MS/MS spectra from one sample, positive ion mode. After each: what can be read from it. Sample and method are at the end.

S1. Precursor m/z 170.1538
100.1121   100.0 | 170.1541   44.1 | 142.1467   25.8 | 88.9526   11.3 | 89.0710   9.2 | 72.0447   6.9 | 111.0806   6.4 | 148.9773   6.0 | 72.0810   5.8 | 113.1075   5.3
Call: Composition C10H20NO+; not identified further. (p = 0.96). Retention time: 3.7 min.
Peak assignments: m/z 170.1541 C10H20NO+ precursor; m/z 111.0806 C7H11O+ (loss of C3H9N); m/z 100.1121 C6H14N+ (loss of C4H6O); m/z 72.0810 C4H10N+ (loss of C6H10O); m/z 72.0447 C3H6NO+ (loss of C7H14)

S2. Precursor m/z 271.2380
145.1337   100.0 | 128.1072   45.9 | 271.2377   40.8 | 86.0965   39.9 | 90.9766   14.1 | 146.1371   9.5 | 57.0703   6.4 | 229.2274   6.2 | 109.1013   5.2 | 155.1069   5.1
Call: Likely formula C15H30N2O2 ([M+H]+, ion C15H31N2O2+). (p = 0.96). Retention time: 3.9 min.
Structure candidates for C15H30N2O2 [M+H]+, most likely first: CCCCCCCC(=O)NCCCCCNC(C)=O (in silico), p=22%; other, p=78%
Peak assignments: m/z 271.2377 C15H31N2O2+ precursor; m/z 229.2274 C13H29N2O+ (loss of C2H2O); m/z 155.1069 C9H15O2+; m/z 145.1337 C7H17N2O+; m/z 128.1072 C7H14NO+; m/z 109.1013 C8H13+; m/z 86.0965 C5H12N+; m/z 57.0703 C4H9+

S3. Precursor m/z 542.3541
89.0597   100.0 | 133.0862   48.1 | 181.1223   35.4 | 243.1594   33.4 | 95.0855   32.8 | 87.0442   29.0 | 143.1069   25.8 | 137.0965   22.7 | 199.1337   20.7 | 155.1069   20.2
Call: Likely formula C25H48O11 ([M+NH4]+, ion C25H52NO11+). (p = 0.94). Retention time: 4.0 min.
Peak assignments: m/z 243.1594 C13H23O4+; m/z 199.1337 C11H19O3+; m/z 181.1223 C11H17O2+; m/z 155.1069 C9H15O2+; m/z 143.1069 C8H15O2+; m/z 137.0965 C9H13O+; m/z 133.0862 C6H13O3+; m/z 95.0855 C7H11+; m/z 89.0597 C4H9O2+; m/z 87.0442 C4H7O2+

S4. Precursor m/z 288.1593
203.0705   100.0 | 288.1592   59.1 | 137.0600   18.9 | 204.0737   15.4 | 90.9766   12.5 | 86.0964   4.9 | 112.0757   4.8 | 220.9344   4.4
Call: Composition C17H22NO3+; not identified further. Class: Phenols. (p = 1.00). Retention time: 4.0 min.
Peak assignments: m/z 288.1592 C17H22NO3+ precursor; m/z 203.0705 C12H11O3+ (loss of C5H11N); m/z 137.0600 C8H9O2+; m/z 112.0757 C6H10NO+; m/z 86.0964 C5H12N+

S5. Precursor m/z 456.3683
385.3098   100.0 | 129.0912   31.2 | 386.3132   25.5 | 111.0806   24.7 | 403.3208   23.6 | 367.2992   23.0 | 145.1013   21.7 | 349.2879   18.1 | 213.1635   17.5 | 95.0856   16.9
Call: Likely formula C26H46O5 ([M+NH4]+, ion C26H50NO5+). Class: Steroids and steroid derivatives. (p = 0.96). Retention time: 4.2 min.
Structure candidates for C26H46O5 [M+NH4]+, most likely first: CC(O)C(O)CCC(C)C1CCC2C3C(O)CC4CC(O)CCC4(C)C3CC(O)C12C, p=7%; CC(CCC(O)CCO)C1CCC2C3C(O)CC4CC(O)CCC4(C)C3CC(O)C12C, p=3%; other, p=90%
Peak assignments: m/z 403.3208 C26H43O3+ (loss of 2 H2O + NH3); m/z 385.3098 C26H41O2+ (loss of H9NO3); m/z 367.2992 C26H39O+ (loss of H11NO4); m/z 213.1635 C16H21+; m/z 145.1013 C11H13+; m/z 129.0912 C7H13O2+; m/z 111.0806 C7H11O+; m/z 95.0856 C7H11+

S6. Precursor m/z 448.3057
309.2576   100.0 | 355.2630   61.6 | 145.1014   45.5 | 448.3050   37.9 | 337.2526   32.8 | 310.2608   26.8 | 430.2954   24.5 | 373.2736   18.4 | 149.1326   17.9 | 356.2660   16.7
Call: Composition C26H42NO5+; not identified further. Class: Steroids and steroid derivatives. (p = 1.00). Retention time: 4.2 min.
Peak assignments: m/z 448.3050 C26H42NO5+ precursor; m/z 430.2954 C26H40NO4+ (loss of H2O); m/z 373.2736 C24H37O3+ (loss of C2H5NO2); m/z 355.2630 C24H35O2+ (loss of C2H7NO3); m/z 337.2526 C24H33O+; m/z 309.2576 C23H33+; m/z 149.1326 C11H17+; m/z 145.1014 C11H13+

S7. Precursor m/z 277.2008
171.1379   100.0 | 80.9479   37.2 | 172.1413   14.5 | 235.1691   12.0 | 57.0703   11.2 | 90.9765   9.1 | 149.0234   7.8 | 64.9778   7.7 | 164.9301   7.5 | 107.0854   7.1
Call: Likely formula C14H28O5 ([M+H]+, ion C14H29O5+). Class: Fatty Acyls. (p = 0.94). Retention time: 4.5 min.
Structure candidates for C14H28O5 [M+H]+, most likely first: 2-[2-(2-hydroxyethoxy)ethoxy]ethyl octanoate, CCCCCCCC(=O)OCCOCCOCCO, p=17%; 2-[2-(2-hydroxyethoxy)ethoxy]ethyl 2-ethylhexanoate, CCCCC(CC)C(=O)OCCOCCOCCO, p=11%; 2-[2-(2-hydroxyethoxy)ethoxy]ethyl 2-propylpentanoate, CCCC(CCC)C(=O)OCCOCCOCCO, p=7%; other, p=65%
Peak assignments: m/z 171.1379 C10H19O2+; m/z 107.0854 C8H11+; m/z 57.0703 C4H9+

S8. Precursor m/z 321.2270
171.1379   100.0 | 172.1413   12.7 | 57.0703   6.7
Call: Composition C16H33O6+; not identified further. (p = 0.98). Retention time: 4.5 min.
Structure candidates for C16H32O6 [M+H]+, most likely first: 2-[2-[2-(2-hydroxyethoxy)ethoxy]ethoxy]ethyl octanoate, CCCCCCCC(=O)OCCOCCOCCOCCO, p=11%; CCCCC(CC)C(=O)OCCOCCOCCOCCO, p=4%; other, p=85%
Peak assignments: m/z 171.1379 C10H19O2+; m/z 57.0703 C4H9+

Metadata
Organism: Homo sapiens
MS platform: Q Exactive
Study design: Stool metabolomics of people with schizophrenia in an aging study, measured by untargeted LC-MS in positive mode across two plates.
Clinical group: schizophrenia
Method: positive mode, Q Exactive
Material: stool
Project: Schizophrenia and aging study
MassIVE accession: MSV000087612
